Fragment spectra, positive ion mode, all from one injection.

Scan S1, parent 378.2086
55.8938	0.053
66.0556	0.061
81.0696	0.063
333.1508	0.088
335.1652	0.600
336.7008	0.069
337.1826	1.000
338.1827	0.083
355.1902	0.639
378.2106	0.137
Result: No confident match or formula. Elutes at 420 s.

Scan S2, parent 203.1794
95.0856	0.407 C7H11+
105.0700	0.313 C8H9+ (loss of C7H14)
107.0855	0.234 C8H11+ (loss of C7H12)
109.1012	0.324 C8H13+ (loss of C7H10)
119.0857	0.207 C9H11+ (loss of C6H12)
121.1011	0.174 C9H13+ (loss of C6H10)
133.1009	0.278 C10H13+ (loss of C5H10)
147.1167	0.378 C11H15+ (loss of C4H8)
161.1326	0.250 C12H17+ (loss of C3H6)
203.1794	1.000 C15H23+ precursor
Result: The ion is C15H23+. Elutes at 422 s.

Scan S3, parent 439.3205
95.0855	0.729 C7H11+
107.0855	0.461 C8H11+
109.1012	0.561 C8H13+
121.1011	1.000 C9H13+
149.1325	0.946 C11H17+
175.1481	0.463 C13H19+
177.1637	0.944 C13H21+
189.1636	0.886 C14H21+
203.1794	0.673 C15H23+
439.3200	0.722 C29H43O3+ precursor
Result: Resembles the [M+H-H2O]+ spectrum of 3-Hydroxy-11-ursen-28,13-olide (CC1CCC23CCC4(C)C5(C)CCC6C(C)(C)C(O)CCC6(C)C5C=CC4(OC2=O)C3C1C, m/z 437.3414); the precursor differs by +O -CH2. Ion formula C29H43O3+. The formula is firmer than the structure. Elutes at 422 s.

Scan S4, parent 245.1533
119.0855	0.218 C9H11+
157.1013	0.290 C12H13+ (loss of C4H8O2)
159.1169	0.210 C12H15+ (loss of C4H6O2)
161.1329	0.217 C12H17+ (loss of C4H4O2)
171.1166	0.221 C13H15+ (loss of C3H6O2)
173.1326	0.666 C13H17+ (loss of C3H4O2)
175.1478	0.220 C13H19+ (loss of C3H2O2)
199.1480	1.000 C15H19+ (loss of CH2O2)
227.1799	0.310
245.1535	0.917 C16H21O2+ precursor
Result: The ion is C16H21O2+. Elutes at 422 s.

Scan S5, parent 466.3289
84.0809	0.086 C5H10N+
91.1082	0.068
97.1009	0.077 C7H13+
155.0111	0.091 C3H8O5P+
294.3148	1.000 C20H40N+
312.3256	0.419 C20H42NO+
466.3312	0.294 C23H49NO6P+ precursor
Result: Ion C23H49NO6P+, likely [M+H]+ of C23H48NO6P; structure open. Elutes at 423 s.
Candidates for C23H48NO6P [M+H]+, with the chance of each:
- CCCCCCCCC=CCCCCCCCCNCCOP(=O)(O)OCC(O)CO (in silico), p=0.09
- something else, p=0.91

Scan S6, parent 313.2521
81.0701	0.097 C6H9+
95.0857	0.267 C7H11+
107.0855	0.111 C8H11+
109.1019	0.094 C8H13+
121.1014	0.218 C9H13+
147.1169	0.101 C11H15+
159.1170	0.113 C12H15+
161.1328	0.110 C12H17+
295.2427	0.211 C22H31+ (loss of H2O)
313.2512	1.000 C22H33O+ precursor
Result: The ion is C22H33O+. Elutes at 423 s.

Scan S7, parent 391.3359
81.0699	0.142 C6H9+
95.0856	0.205 C7H11+
109.1013	0.227 C8H13+
123.1170	0.123 C9H15+
145.1011	0.125 C11H13+
187.1480	0.140 C14H19+
199.1479	0.127 C15H19+
201.1643	0.167 C15H21+
241.1951	0.194 C18H25+
391.3354	1.000 C29H43+ precursor
Result: The ion is C29H43+. This ion alone may not settle the call. Elutes at 424 s.

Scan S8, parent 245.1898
81.0702	0.214 C6H9+
93.0703	0.113 C7H9+
95.0859	0.223 C7H11+
133.1016	0.255 C10H13+
149.1329	0.114 C11H17+ (loss of C6H8O)
161.1326	0.122 C12H17+ (loss of C5H8O)
173.1329	0.385 C13H17+ (loss of C4H8O)
175.1487	0.226 C13H19+ (loss of C4H6O)
227.1787	0.490 C17H23+ (loss of H2O)
245.1901	1.000 C17H25O+ precursor
Result: The ion is C17H25O+. Elutes at 425 s.

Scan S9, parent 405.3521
81.0700	0.146 C6H9+
95.0856	0.272 C7H11+
109.1012	0.335 C8H13+
121.1010	0.184 C9H13+
133.1011	0.144 C10H13+
147.1165	0.144 C11H15+
159.1170	0.182 C12H15+
187.1482	0.162 C14H19+
201.1637	0.353 C15H21+
405.3516	1.000 C30H45+ precursor
Result: The ion is C30H45+. Elutes at 425 s.

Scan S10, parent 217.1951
81.0701	0.208 C6H9+
95.0856	0.364 C7H11+
105.0699	0.219 C8H9+
107.0855	0.268 C8H11+
109.1013	0.328 C8H13+
119.0857	0.293 C9H11+ (loss of C7H14)
121.1012	0.240 C9H13+ (loss of C7H12)
147.1168	0.246 C11H15+ (loss of C5H10)
161.1326	0.397 C12H17+ (loss of C4H8)
217.1952	1.000 C16H25+ precursor
Result: The ion is C16H25+. Elutes at 425 s.

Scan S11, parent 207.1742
81.0701	0.231 C6H9+
84.9598	0.254
93.0699	0.221 C7H9+
95.0856	0.296 C7H11+
107.0855	0.220 C8H11+
119.0856	0.253 C9H11+ (loss of C5H12O)
147.1167	0.276 C11H15+ (loss of C3H8O)
149.1326	1.000 C11H17+ (loss of C3H6O)
189.1638	0.572 C14H21+ (loss of H2O)
207.1745	0.381 C14H23O+ precursor
Result: The ion is C14H23O+. Elutes at 426 s.
Candidates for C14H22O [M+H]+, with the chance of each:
- alpha-Irone, CC(=O)C=CC1C(C)=CCC(C)C1(C)C, p=0.10
- something else, p=0.90

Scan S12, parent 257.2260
95.0854	0.122 C7H11+
107.0855	0.116 C8H11+
121.1011	0.118 C9H13+
133.1014	0.106 C10H13+
147.1169	0.103 C11H15+
149.1325	0.093 C11H17+
173.1324	0.096 C13H17+ (loss of C6H12)
187.1479	0.147 C14H19+ (loss of C5H10)
201.1638	0.098 C15H21+ (loss of C4H8)
257.2263	1.000 C19H29+ precursor
Result: The ion is C19H29+. Elutes at 426 s.

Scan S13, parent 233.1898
95.0855	0.248 C7H11+
107.0855	0.294 C8H11+
121.1012	0.376 C9H13+
133.1012	0.254 C10H13+
159.1168	0.345 C12H15+ (loss of C4H10O)
161.1325	0.248 C12H17+ (loss of C4H8O)
173.1326	0.256 C13H17+ (loss of C3H8O)
175.1481	0.616 C13H19+ (loss of C3H6O)
215.1795	0.682 C16H23+ (loss of H2O)
233.1899	1.000 C16H25O+ precursor
Result: The ion is C16H25O+. Elutes at 427 s.

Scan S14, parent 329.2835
81.0701	0.329 C6H9+
93.0698	0.227 C7H9+
95.0856	0.769 C7H11+
107.0858	0.309 C8H11+
109.1013	1.000 C8H13+
121.1012	0.727 C9H13+
123.1170	0.371 C9H15+
161.1329	0.254 C12H17+
189.1636	0.243 C14H21+
329.2844	0.687 C23H37O+ precursor
Result: The ion is C23H37O+. Elutes at 427 s.

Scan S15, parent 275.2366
95.0855	0.288 C7H11+
121.1013	0.280 C9H13+
133.1009	0.218 C10H13+
135.1169	0.201 C10H15+
147.1168	0.256 C11H15+
149.1323	0.194 C11H17+
161.1323	0.195 C12H17+
163.1484	0.297 C12H19+
257.2262	1.000 C19H29+ (loss of H2O)
275.2371	0.554 C19H31O+ precursor
Result: Ion C19H31O+, likely [M+H]+ of C19H30O; structure open. Elutes at 428 s.
Candidates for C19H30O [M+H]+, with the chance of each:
- Androstenol, CC12C=CCC1C1CCC3CC(O)CCC3(C)C1CC2, p=0.23
- C=C1CCCC2(C)C1CCC13CCC(CC12)C(C)(O)C3, p=0.04
- something else, p=0.73

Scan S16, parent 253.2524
57.0704	0.923 C4H9+
67.0546	0.285 C5H7+
71.0859	1.000 C5H11+
81.0701	0.697 C6H9+
95.0856	0.340 C7H11+
97.1013	0.191 C7H13+
109.1013	0.283 C8H13+
123.1168	0.377 C9H15+
141.1274	0.662 C9H17O+
253.2526	0.254 C17H33O+ precursor
Result: The ion is C17H33O+. Class: Fatty Acyls. Elutes at 431 s.

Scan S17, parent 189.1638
81.0698	0.098 C6H9+
95.0856	0.118 C7H11+ (loss of C7H10)
105.0700	0.151 C8H9+ (loss of C6H12)
107.0857	0.127 C8H11+ (loss of C6H10)
119.0856	0.280 C9H11+ (loss of C5H10)
133.1013	0.375 C10H13+ (loss of C4H8)
147.1167	0.243 C11H15+ (loss of C3H6)
149.0233	0.120
161.1323	0.083 C12H17+ (loss of C2H4)
189.1638	1.000 C14H21+ precursor
Result: The ion is C14H21+. Elutes at 434 s.
Candidates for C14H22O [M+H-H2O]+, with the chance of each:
- C=C(C)C1CCC2(C)CCC(O)C=C2C1, p=0.09
- CC1(O)CCC2C=CCC3C(C21)C3(C)C (in silico), p=0.03
- CC1=CC2(C=CC(C)O2)C(C(C)C)CC1, p=0.03
- something else, p=0.85

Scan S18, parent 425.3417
81.0702	0.375 C6H9+
95.0857	0.654 C7H11+
109.1014	0.399 C8H13+
121.1012	0.412 C9H13+
133.1014	0.403 C10H13+
175.1483	0.432 C13H19+
177.1640	0.563 C13H21+
189.1640	1.000 C14H21+
203.1795	0.919 C15H23+
425.3414	0.662 C29H45O2+ precursor
Result: The ion is C29H45O2+. Elutes at 435 s.

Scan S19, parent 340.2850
60.0450	0.313 C2H6NO+
69.0703	0.112 C5H9+
83.0857	0.142 C6H11+
95.0855	0.127 C7H11+
97.1014	0.157 C7H13+
109.1012	0.102 C8H13+
142.1594	0.110 C9H20N+
280.2637	0.114 C18H34NO+ (loss of C2H4O2)
298.2737	0.214 C18H36NO2+ (loss of C2H2O)
340.2851	1.000 C20H38NO3+ precursor
Result: The ion is C20H38NO3+. Elutes at 435 s.

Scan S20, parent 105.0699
53.0391	0.077 C4H5+ (loss of C4H4)
54.9602	0.014
58.0656	0.040
64.9275	0.016
65.0391	0.019 C5H5+ (loss of C3H4)
66.9043	0.014
79.0545	0.192 C6H7+ (loss of C2H2)
103.0543	0.157
105.0700	1.000 C8H9+ precursor
Result: The ion is C8H9+. Elutes at 439 s.

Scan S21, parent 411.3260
81.0700	0.033 C6H9+
95.0855	0.046 C7H11+
107.0854	0.028 C8H11+
109.1011	0.040 C8H13+
119.0854	0.027 C9H11+
121.1009	0.031 C9H13+
133.1012	0.027 C10H13+
203.1429	0.116 C14H19O+
217.1593	0.086 C15H21O+
411.3252	1.000 C28H43O2+ precursor
Result: The ion is C28H43O2+. Elutes at 441 s.

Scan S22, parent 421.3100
95.0855	0.224 C7H11+
109.1012	0.239 C8H13+
119.0861	0.133 C9H11+
121.1017	0.162 C9H13+
133.1017	0.140 C10H13+
147.1173	0.140 C11H15+
159.1175	0.189 C12H15+
165.0912	1.000 C10H13O2+
201.1639	0.444 C15H21+
205.1232	0.139 C13H17O2+
Result: Tentative composition C29H41O2+. Elutes at 443 s.

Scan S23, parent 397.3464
95.0854	0.202 C7H11+
97.0650	0.146 C6H9O+
109.1010	0.185 C8H13+
119.0855	0.129 C9H11+
121.1010	0.158 C9H13+
133.1008	0.171 C10H13+
147.1166	0.159 C11H15+
189.1637	1.000 C14H21+
191.1792	0.183 C14H23+
397.3464	0.722 C28H45O+ precursor
Result: The ion is C28H45O+. Elutes at 452 s.

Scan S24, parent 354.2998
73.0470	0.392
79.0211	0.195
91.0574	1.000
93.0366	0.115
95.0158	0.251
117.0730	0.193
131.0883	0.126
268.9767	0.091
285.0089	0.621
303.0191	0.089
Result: No confident match or formula. Elutes at 452 s.

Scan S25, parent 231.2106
93.0698	0.269 C7H9+
95.0857	0.318 C7H11+
107.0854	0.305 C8H11+
119.0858	0.460 C9H11+
121.1013	0.233 C9H13+
133.1013	0.319 C10H13+ (loss of C7H14)
135.1170	0.496 C10H15+ (loss of C7H12)
147.1170	0.357 C11H15+ (loss of C6H12)
161.1328	0.473 C12H17+ (loss of C5H10)
231.2103	1.000 C17H27+ precursor
Result: The ion is C17H27+. Elutes at 454 s.

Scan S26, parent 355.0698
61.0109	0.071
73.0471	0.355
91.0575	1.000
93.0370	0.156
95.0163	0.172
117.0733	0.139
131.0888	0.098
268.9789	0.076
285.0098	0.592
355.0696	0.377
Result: No confident match or formula. Elutes at 455 s.

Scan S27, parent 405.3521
81.0702	0.162 C6H9+
95.0856	0.147 C7H11+
107.0856	0.124 C8H11+
109.1012	0.330 C8H13+
121.1010	0.093 C9H13+
133.1014	0.101 C10H13+
159.1174	0.115 C12H15+
189.1639	0.098 C14H21+
201.1637	0.281 C15H21+
405.3520	1.000 C30H45+ precursor
Result: The ion is C30H45+. Elutes at 458 s.

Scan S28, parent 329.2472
81.0701	0.146 C6H9+
93.0700	0.148 C7H9+
119.0856	0.127 C9H11+
121.1011	0.149 C9H13+
131.0854	0.128 C10H11+
133.1009	0.159 C10H13+
135.1167	0.171 C10H15+
161.1322	0.130 C12H17+
173.1327	0.139 C13H17+
329.2475	1.000 C22H33O2+ precursor
Result: The ion is C22H33O2+. Elutes at 464 s.

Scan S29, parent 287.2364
71.0859	0.117 C5H11+
105.0698	0.199 C8H9+
117.0700	0.204 C9H9+
131.0854	0.236 C10H11+
145.1010	0.127 C11H13+
157.1015	0.178 C12H13+
171.1166	0.126 C13H15+
185.1326	0.116 C14H17+
269.2257	0.556 C20H29+ (loss of H2O)
287.2362	1.000 C20H31O+ precursor
Result: The ion is C20H31O+. Elutes at 471 s.

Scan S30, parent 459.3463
69.0700	0.130 C5H9+
81.0700	0.052 C6H9+
95.0855	0.117 C7H11+
109.1012	0.097 C8H13+
123.1170	0.055 C9H15+
149.0963	0.140 C10H13O+
165.0910	1.000 C10H13O2+
191.1059	0.097 C12H15O2+
205.1219	0.142 C13H17O2+
441.3364	0.106 C29H45O3+ (loss of H2O)
Result: The ion is C29H47O4+. Class: Prenol lipids. Elutes at 472 s.

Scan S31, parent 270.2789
57.0705	0.136 C4H9+
71.0858	0.221 C5H11+
104.9841	0.056
158.1539	0.346 C9H20NO+
257.2688	0.067
270.2783	1.000 C17H36NO+ precursor
Result: Ion C17H36NO+, likely [M+H]+ of C17H35NO; structure open. Elutes at 473 s.
Candidates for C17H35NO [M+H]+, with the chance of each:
- N,N-bis(2-ethylhexyl)formamide, CCCCC(CC)CN(C=O)CC(CC)CCCC, p=0.28
- N,N-dioctylformamide, CCCCCCCCN(C=O)CCCCCCCC, p=0.06
- N-octylnonanamide, CCCCCCCCNC(=O)CCCCCCCC, p=0.04
- something else, p=0.62

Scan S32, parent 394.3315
81.0700	0.056 C6H9+
86.0965	1.000 C5H12N+
95.0854	0.103 C7H11+
100.0758	0.044
132.1020	0.770 C6H14NO2+
Result: C24H43NO3, seen as [M+H]+: FA 18:2 amide of leucine. (N-acyl amide). Elutes at 473 s.

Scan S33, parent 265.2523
69.0702	0.619 C5H9+
81.0701	0.531 C6H9+
83.0857	0.515 C6H11+
95.0855	0.661 C7H11+
97.1012	0.492 C7H13+
109.1012	0.404 C8H13+
121.1012	0.440 C9H13+
135.1168	0.496 C10H15+
247.2419	0.543 C18H31+ (loss of H2O)
265.2523	1.000 C18H33O+ precursor
Result: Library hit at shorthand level: FA 18:1 | C18H34O2 | [M+H-H2O]+. Double-bond position and branching are not determined. Elutes at 478 s.

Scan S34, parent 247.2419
81.0701	0.359 C6H9+
93.0700	0.418 C7H9+
95.0856	0.434 C7H11+
107.0855	0.397 C8H11+
121.1012	0.680 C9H13+
135.1168	0.693 C10H15+
149.1326	0.413 C11H17+ (loss of C7H14)
163.1481	0.259 C12H19+ (loss of C6H12)
229.1953	0.337
247.2419	1.000 C18H31+ precursor
Result: The ion is C18H31+. Elutes at 478 s.

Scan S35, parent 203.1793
95.0855	0.362 C7H11+
105.0700	0.181 C8H9+ (loss of C7H14)
107.0854	0.170 C8H11+ (loss of C7H12)
109.1011	0.221 C8H13+ (loss of C7H10)
111.9684	0.238
119.0855	0.330 C9H11+ (loss of C6H12)
133.1012	0.368 C10H13+ (loss of C5H10)
147.1169	0.357 C11H15+ (loss of C4H8)
161.1324	0.190 C12H17+ (loss of C3H6)
203.1794	1.000 C15H23+ precursor
Result: The ion is C15H23+. Elutes at 478 s.

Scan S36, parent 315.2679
95.0854	0.256 C7H11+
109.1013	0.285 C8H13+
173.1323	0.169 C13H17+
175.1479	0.185 C13H19+
187.1484	0.376 C14H19+
201.1638	0.178 C15H21+
203.1797	0.440 C15H23+
243.2105	0.340 C18H27+ (loss of C4H8O)
297.2572	0.909 C22H33+ (loss of H2O)
315.2683	1.000 C22H35O+ precursor
Result: The ion is C22H35O+. Elutes at 479 s.

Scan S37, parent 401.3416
69.0704	0.102 C5H9+
95.0856	0.256 C7H11+
97.0649	1.000 C6H9O+
97.1013	0.074 C7H13+
109.0649	0.862 C7H9O+
201.1657	0.063
311.2943	0.109 C20H39O2+ (loss of C7H6)
377.1290	0.072
383.3297	0.228 C27H43O+ (loss of H2O)
401.3436	0.637 C27H45O2+ precursor
Result: The ion is C27H45O2+. Elutes at 479 s.

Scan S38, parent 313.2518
81.0701	0.234 C6H9+
139.1117	0.254 C9H15O+
161.1326	0.357 C12H17+
175.1484	0.283 C13H19+
185.1326	0.253 C14H17+
199.1479	0.219 C15H19+
201.1644	0.220 C15H21+
255.2110	0.391 C19H27+ (loss of C3H6O)
295.2418	0.589 C22H31+ (loss of H2O)
313.2514	1.000 C22H33O+ precursor
Result: The ion is C22H33O+. Elutes at 486 s.
Candidates, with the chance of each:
- CC(C=O)C1CCC2C3=CC=C4CCCCC4(C)C3CCC21C as [M+H]+, p=0.11
- CC(C=O)C1CCC2C3CC=C4CC(O)CCC4(C)C3CCC12C as [M+H-H2O]+, p=0.08
- CC(=O)C1CCC2C3=CC=C4CC(C)CCC4(C)C3CCC12C as [M+H]+, p=0.04
- CC(=O)C1C(C)CC2C3CCC4CC=CCC4(C)C3=CCC21C as [M+H]+, p=0.04
- something else, p=0.73

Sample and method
Organism: Mus musculus
MS platform: Q Exactive
Extract: methanol-water (1:1)
Material: stool
Strain: C57BL/6N
Treatment: MV
Latitude and longitude as deposited: 42.06 N, 87.67 W
Method: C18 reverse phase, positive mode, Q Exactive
Time: necropsy
Sleep: sleep deprivation
Data set: ONR Primary - Stool
Keywords: sleep, GNPS, ONR, Stool, Metabolomics
MassIVE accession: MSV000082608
